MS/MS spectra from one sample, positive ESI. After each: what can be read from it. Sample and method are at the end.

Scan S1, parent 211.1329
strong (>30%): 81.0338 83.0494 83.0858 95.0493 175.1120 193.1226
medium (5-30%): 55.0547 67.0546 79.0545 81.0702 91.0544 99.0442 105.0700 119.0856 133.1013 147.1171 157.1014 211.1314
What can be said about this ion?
Composition C12H19O3+; not identified further. Estimated probability 1.00. Retention time: 4.0 min.
Peak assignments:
211.1314 = precursor
193.1226 = C12H17O2+
175.1120 = C12H15O+
157.1014 = C12H13+
147.1171 = C11H15+
133.1013 = C10H13+
119.0856 = C9H11+
105.0700 = C8H9+
99.0442 = C5H7O2+
95.0493 = C6H7O+
91.0544 = C7H7+
83.0858 = C6H11+
83.0494 = C5H7O+
81.0702 = C6H9+
81.0338 = C5H5O+
79.0545 = C6H7+
67.0546 = C5H7+
55.0547 = C4H7+

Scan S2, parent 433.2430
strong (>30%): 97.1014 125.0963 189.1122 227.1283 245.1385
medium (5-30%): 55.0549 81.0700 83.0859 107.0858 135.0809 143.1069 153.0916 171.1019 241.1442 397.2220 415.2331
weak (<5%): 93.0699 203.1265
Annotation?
Ion formula probably C21H37O9+. Retention time: 4.0 min.
Peak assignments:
415.2331 = C21H35O8+
397.2220 = C21H33O7+
245.1385 = C12H21O5+
241.1442 = C13H21O4+
227.1283 = C12H19O4+
189.1122 = C9H17O4+
171.1019 = C9H15O3+
153.0916 = C9H13O2+
143.1069 = C8H15O2+
135.0809 = C9H11O+
125.0963 = C8H13O+
107.0858 = C8H11+
97.1014 = C7H13+
93.0699 = C7H9+
83.0859 = C6H11+
81.0700 = C6H9+
55.0549 = C4H7+

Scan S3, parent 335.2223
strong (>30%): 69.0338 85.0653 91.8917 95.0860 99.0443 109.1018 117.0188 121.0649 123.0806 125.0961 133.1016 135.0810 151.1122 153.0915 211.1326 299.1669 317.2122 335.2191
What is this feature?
Composition C20H31O4+; not identified further. Estimated probability 0.99. Retention time: 4.0 min.
Peak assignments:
335.2191 = precursor
317.2122 = C20H29O3+
211.1326 = C12H19O3+
153.0915 = C9H13O2+
151.1122 = C10H15O+
135.0810 = C9H11O+
133.1016 = C10H13+
125.0961 = C8H13O+
123.0806 = C8H11O+
121.0649 = C8H9O+
117.0188 = C4H5O4+
109.1018 = C8H13+
99.0443 = C5H7O2+
95.0860 = C7H11+
85.0653 = C5H9O+
69.0338 = C4H5O+

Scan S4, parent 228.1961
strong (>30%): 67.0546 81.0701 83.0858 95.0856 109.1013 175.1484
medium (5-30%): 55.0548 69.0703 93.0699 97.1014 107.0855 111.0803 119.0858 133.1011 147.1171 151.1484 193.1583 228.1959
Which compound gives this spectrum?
Composition C13H26NO2+; not identified further. Likely class: Fatty Acyls. Estimated probability 1.00. Retention time: 4.1 min.
Peak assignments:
228.1959 = precursor
193.1583 = C13H21O+
175.1484 = C13H19+
151.1484 = C11H19+
147.1171 = C11H15+
133.1011 = C10H13+
119.0858 = C9H11+
111.0803 = C7H11O+
109.1013 = C8H13+
107.0855 = C8H11+
97.1014 = C7H13+
95.0856 = C7H11+
93.0699 = C7H9+
83.0858 = C6H11+
81.0701 = C6H9+
69.0703 = C5H9+
67.0546 = C5H7+
55.0548 = C4H7+

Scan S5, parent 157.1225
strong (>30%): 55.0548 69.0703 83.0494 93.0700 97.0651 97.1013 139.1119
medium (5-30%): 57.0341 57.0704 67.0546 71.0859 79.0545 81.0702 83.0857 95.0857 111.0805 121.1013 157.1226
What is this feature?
C9H17O2+; most likely C9H16O2 as [M+H]+. No structure assigned. Likely class: Lactones. Estimated probability 0.95. Retention time: 4.1 min.
Possible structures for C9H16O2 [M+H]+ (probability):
Hept-trans-2-en-1-yl acetate, CCCCC=CCOC(C)=O 0.07
hex-2-en-1-yl propanoate, CCCC=CCOC(=O)CC 0.06
Delta-nonalactone, CCCCC1CCCC(=O)O1 0.04
Allyl hexanoate, C=CCOC(=O)CCCCC 0.03
not listed 0.80
Peak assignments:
157.1226 = precursor
139.1119 = C9H15O+
121.1013 = C9H13+
111.0805 = C7H11O+
97.1013 = C7H13+
97.0651 = C6H9O+
95.0857 = C7H11+
93.0700 = C7H9+
83.0857 = C6H11+
83.0494 = C5H7O+
81.0702 = C6H9+
79.0545 = C6H7+
71.0859 = C5H11+
69.0703 = C5H9+
67.0546 = C5H7+
57.0704 = C4H9+
57.0341 = C3H5O+
55.0548 = C4H7+

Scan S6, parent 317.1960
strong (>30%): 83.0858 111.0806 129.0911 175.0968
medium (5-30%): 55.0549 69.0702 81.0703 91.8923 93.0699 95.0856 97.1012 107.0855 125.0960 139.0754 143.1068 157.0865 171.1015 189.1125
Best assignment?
C16H29O6+; most likely C16H28O6 as [M+H]+. No structure assigned. Estimated probability 0.97. Retention time: 4.1 min.
Possible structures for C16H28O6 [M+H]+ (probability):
O=C(O)CCCCCCCOC(=O)CCCCCCC(=O)O (in silico) 0.14
CCC(CCCC(=O)O)COC(=O)CCCCCCC(=O)O (in silico) 0.04
not listed 0.82
Peak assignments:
189.1125 = C9H17O4+
175.0968 = C8H15O4+
171.1015 = C9H15O3+
157.0865 = C8H13O3+
143.1068 = C8H15O2+
139.0754 = C8H11O2+
129.0911 = C7H13O2+
125.0960 = C8H13O+
111.0806 = C7H11O+
107.0855 = C8H11+
97.1012 = C7H13+
95.0856 = C7H11+
93.0699 = C7H9+
83.0858 = C6H11+
81.0703 = C6H9+
69.0702 = C5H9+
55.0549 = C4H7+

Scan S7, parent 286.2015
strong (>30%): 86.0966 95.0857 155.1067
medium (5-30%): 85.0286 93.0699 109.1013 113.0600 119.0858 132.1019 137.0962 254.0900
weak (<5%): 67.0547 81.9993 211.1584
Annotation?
Composition C15H28NO4+; not identified further. Likely class: Carboxylic acids and derivatives. Estimated probability 1.00. Retention time: 4.1 min.
Peak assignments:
155.1067 = C9H15O2+
137.0962 = C9H13O+
132.1019 = C6H14NO2+
119.0858 = C9H11+
113.0600 = C6H9O2+
109.1013 = C8H13+
95.0857 = C7H11+
93.0699 = C7H9+
86.0966 = C5H12N+
85.0286 = C4H5O2+
67.0547 = C5H7+

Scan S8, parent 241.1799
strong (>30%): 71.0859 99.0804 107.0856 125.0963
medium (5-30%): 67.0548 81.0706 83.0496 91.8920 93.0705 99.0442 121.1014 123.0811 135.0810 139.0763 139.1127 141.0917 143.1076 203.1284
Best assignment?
Composition C14H25O3+; not identified further. Estimated probability 0.93. Retention time: 4.2 min.
Peak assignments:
143.1076 = C8H15O2+
141.0917 = C8H13O2+
139.1127 = C9H15O+
139.0763 = C8H11O2+
125.0963 = C8H13O+
123.0811 = C8H11O+
121.1014 = C9H13+
107.0856 = C8H11+
99.0804 = C6H11O+
99.0442 = C5H7O2+
93.0705 = C7H9+
83.0496 = C5H7O+
81.0706 = C6H9+
71.0859 = C5H11+
67.0548 = C5H7+

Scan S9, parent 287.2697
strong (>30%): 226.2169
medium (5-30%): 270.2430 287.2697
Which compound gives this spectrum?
C16H35N2O2+; most likely C16H34N2O2 as [M+H]+. No structure assigned. Estimated probability 0.99. Retention time: 4.2 min.
Possible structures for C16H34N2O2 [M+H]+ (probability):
N-[2-(2-hydroxyethylamino)ethyl]dodecanamide, CCCCCCCCCCCC(=O)NCCNCCO 0.23
not listed 0.77
Peak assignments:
287.2697 = precursor
270.2430 = C16H32NO2+
226.2169 = C14H28NO+

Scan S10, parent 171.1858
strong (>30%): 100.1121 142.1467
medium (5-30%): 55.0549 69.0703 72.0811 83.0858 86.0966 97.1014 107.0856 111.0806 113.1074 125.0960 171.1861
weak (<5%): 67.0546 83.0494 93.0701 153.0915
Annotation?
Composition C10H23N2+; not identified further. Estimated probability 1.00. Retention time: 4.2 min.
Peak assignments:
171.1861 = precursor
113.1074 = C6H13N2+
100.1121 = C6H14N+
97.1014 = C7H13+
93.0701 = C7H9+
86.0966 = C5H12N+
83.0858 = C6H11+
72.0811 = C4H10N+
69.0703 = C5H9+
55.0549 = C4H7+

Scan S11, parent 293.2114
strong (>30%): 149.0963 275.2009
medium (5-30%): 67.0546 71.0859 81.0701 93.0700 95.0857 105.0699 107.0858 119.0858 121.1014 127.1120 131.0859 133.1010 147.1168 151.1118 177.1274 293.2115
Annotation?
Composition C18H29O3+; not identified further. Estimated probability 1.00. Retention time: 4.2 min.
Peak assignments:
293.2115 = precursor
275.2009 = C18H27O2+
177.1274 = C12H17O+
151.1118 = C10H15O+
149.0963 = C10H13O+
147.1168 = C11H15+
133.1010 = C10H13+
131.0859 = C10H11+
127.1120 = C8H15O+
121.1014 = C9H13+
119.0858 = C9H11+
107.0858 = C8H11+
105.0699 = C8H9+
95.0857 = C7H11+
93.0700 = C7H9+
81.0701 = C6H9+
71.0859 = C5H11+
67.0546 = C5H7+

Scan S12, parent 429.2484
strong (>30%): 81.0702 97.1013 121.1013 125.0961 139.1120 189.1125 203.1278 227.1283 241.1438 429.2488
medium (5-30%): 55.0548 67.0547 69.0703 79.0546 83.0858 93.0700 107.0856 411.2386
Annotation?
Composition C22H37O8+; not identified further. Estimated probability 0.98. Retention time: 4.2 min.
Peak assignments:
429.2488 = precursor
411.2386 = C22H35O7+
241.1438 = C13H21O4+
227.1283 = C12H19O4+
203.1278 = C10H19O4+
189.1125 = C9H17O4+
139.1120 = C9H15O+
125.0961 = C8H13O+
121.1013 = C9H13+
107.0856 = C8H11+
97.1013 = C7H13+
93.0700 = C7H9+
83.0858 = C6H11+
81.0702 = C6H9+
79.0546 = C6H7+
69.0703 = C5H9+
67.0547 = C5H7+
55.0548 = C4H7+

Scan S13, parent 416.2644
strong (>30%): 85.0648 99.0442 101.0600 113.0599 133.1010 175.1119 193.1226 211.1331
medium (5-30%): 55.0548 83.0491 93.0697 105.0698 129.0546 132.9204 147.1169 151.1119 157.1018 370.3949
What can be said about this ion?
C21H38NO7+; most likely C21H34O7 as [M+NH4]+. No structure assigned. Estimated probability 0.94. Retention time: 4.2 min.
Peak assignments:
211.1331 = C12H19O3+
193.1226 = C12H17O2+
175.1119 = C12H15O+
157.1018 = C12H13+
151.1119 = C10H15O+
147.1169 = C11H15+
133.1010 = C10H13+
129.0546 = C6H9O3+
113.0599 = C6H9O2+
105.0698 = C8H9+
101.0600 = C5H9O2+
99.0442 = C5H7O2+
93.0697 = C7H9+
85.0648 = C5H9O+
83.0491 = C5H7O+
55.0548 = C4H7+

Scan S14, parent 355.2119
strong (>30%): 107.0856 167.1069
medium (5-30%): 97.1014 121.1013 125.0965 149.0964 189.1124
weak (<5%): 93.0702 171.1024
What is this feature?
C19H31O6+; most likely C19H30O6 as [M+H]+. No structure assigned. Estimated probability 0.90. Retention time: 4.3 min.
Peak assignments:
189.1124 = C9H17O4+
167.1069 = C10H15O2+
149.0964 = C10H13O+
125.0965 = C8H13O+
121.1013 = C9H13+
107.0856 = C8H11+
97.1014 = C7H13+
93.0702 = C7H9+

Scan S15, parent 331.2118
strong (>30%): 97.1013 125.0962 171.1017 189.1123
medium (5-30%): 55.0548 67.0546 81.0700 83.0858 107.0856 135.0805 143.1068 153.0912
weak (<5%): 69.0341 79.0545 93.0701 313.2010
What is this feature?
C17H31O6+; most likely C17H30O6 as [M+H]+. No structure assigned. Estimated probability 0.98. Retention time: 4.3 min.
Possible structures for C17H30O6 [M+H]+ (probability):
O=C(O)CCCCCCCOC(=O)CCCCCCCC(=O)O (in silico) 0.10
not listed 0.90
Peak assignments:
189.1123 = C9H17O4+
171.1017 = C9H15O3+
153.0912 = C9H13O2+
143.1068 = C8H15O2+
135.0805 = C9H11O+
125.0962 = C8H13O+
107.0856 = C8H11+
97.1013 = C7H13+
83.0858 = C6H11+
81.0700 = C6H9+
69.0341 = C4H5O+
67.0546 = C5H7+
55.0548 = C4H7+

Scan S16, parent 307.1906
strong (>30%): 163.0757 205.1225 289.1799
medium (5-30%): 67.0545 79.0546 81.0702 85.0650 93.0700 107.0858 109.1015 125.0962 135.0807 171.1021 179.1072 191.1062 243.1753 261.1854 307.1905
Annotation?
Composition C18H27O4+; not identified further. Estimated probability 1.00. Retention time: 4.3 min.
Peak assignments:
307.1905 = precursor
289.1799 = C18H25O3+
261.1854 = C17H25O2+
243.1753 = C17H23O+
205.1225 = C13H17O2+
191.1062 = C12H15O2+
179.1072 = C11H15O2+
171.1021 = C9H15O3+
163.0757 = C10H11O2+
135.0807 = C9H11O+
125.0962 = C8H13O+
109.1015 = C8H13+
107.0858 = C8H11+
93.0700 = C7H9+
85.0650 = C5H9O+
81.0702 = C6H9+
79.0546 = C6H7+
67.0545 = C5H7+

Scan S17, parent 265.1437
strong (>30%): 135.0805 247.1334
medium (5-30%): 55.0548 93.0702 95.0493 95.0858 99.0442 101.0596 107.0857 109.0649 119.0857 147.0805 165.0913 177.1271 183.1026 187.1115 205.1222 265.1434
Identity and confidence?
Composition C15H21O4+; not identified further. Estimated probability 1.00. Retention time: 4.4 min.
Peak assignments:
265.1434 = precursor
247.1334 = C15H19O3+
205.1222 = C13H17O2+
187.1115 = C13H15O+
183.1026 = C10H15O3+
177.1271 = C12H17O+
165.0913 = C10H13O2+
147.0805 = C10H11O+
135.0805 = C9H11O+
119.0857 = C9H11+
109.0649 = C7H9O+
107.0857 = C8H11+
101.0596 = C5H9O2+
99.0442 = C5H7O2+
95.0858 = C7H11+
95.0493 = C6H7O+
93.0702 = C7H9+
55.0548 = C4H7+

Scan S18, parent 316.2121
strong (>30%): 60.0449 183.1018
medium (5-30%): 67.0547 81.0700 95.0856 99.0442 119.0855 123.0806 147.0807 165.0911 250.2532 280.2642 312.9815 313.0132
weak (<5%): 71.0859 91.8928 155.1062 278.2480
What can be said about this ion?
Composition C16H30NO5+; not identified further. Estimated probability 0.98. Retention time: 4.4 min.
Peak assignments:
183.1018 = C10H15O3+
165.0911 = C10H13O2+
147.0807 = C10H11O+
123.0806 = C8H11O+
119.0855 = C9H11+
99.0442 = C5H7O2+
95.0856 = C7H11+
81.0700 = C6H9+
71.0859 = C5H11+
67.0547 = C5H7+
60.0449 = C2H6NO+

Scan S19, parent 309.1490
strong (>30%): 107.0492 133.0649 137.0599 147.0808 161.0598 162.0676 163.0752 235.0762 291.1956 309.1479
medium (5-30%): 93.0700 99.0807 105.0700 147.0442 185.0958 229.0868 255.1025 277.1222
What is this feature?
Composition C20H21O3+; not identified further. Estimated probability 0.98. Retention time: 4.4 min.
Peak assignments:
309.1479 = precursor
277.1222 = C19H17O2+
255.1025 = C16H15O3+
235.0762 = C16H11O2+
229.0868 = C14H13O3+
185.0958 = C13H13O+
163.0752 = C10H11O2+
162.0676 = C10H10O2+•
161.0598 = C10H9O2+
147.0808 = C10H11O+
147.0442 = C9H7O2+
137.0599 = C8H9O2+
133.0649 = C9H9O+
107.0492 = C7H7O+
105.0700 = C8H9+
99.0807 = C6H11O+
93.0700 = C7H9+

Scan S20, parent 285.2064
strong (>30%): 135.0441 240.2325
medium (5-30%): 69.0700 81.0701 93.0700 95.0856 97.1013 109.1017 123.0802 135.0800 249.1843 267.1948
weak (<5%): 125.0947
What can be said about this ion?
Composition C16H29O4+; not identified further. Estimated probability 0.98. Retention time: 4.5 min.
Peak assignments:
267.1948 = C16H27O3+
249.1843 = C16H25O2+
135.0800 = C9H11O+
135.0441 = C8H7O2+
123.0802 = C8H11O+
109.1017 = C8H13+
97.1013 = C7H13+
95.0856 = C7H11+
93.0700 = C7H9+
81.0701 = C6H9+
69.0700 = C5H9+

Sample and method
Organism: Homo sapiens
MS platform: Q Exactive
Material: skin swab
Dataset: Pharm vs Control Skin study
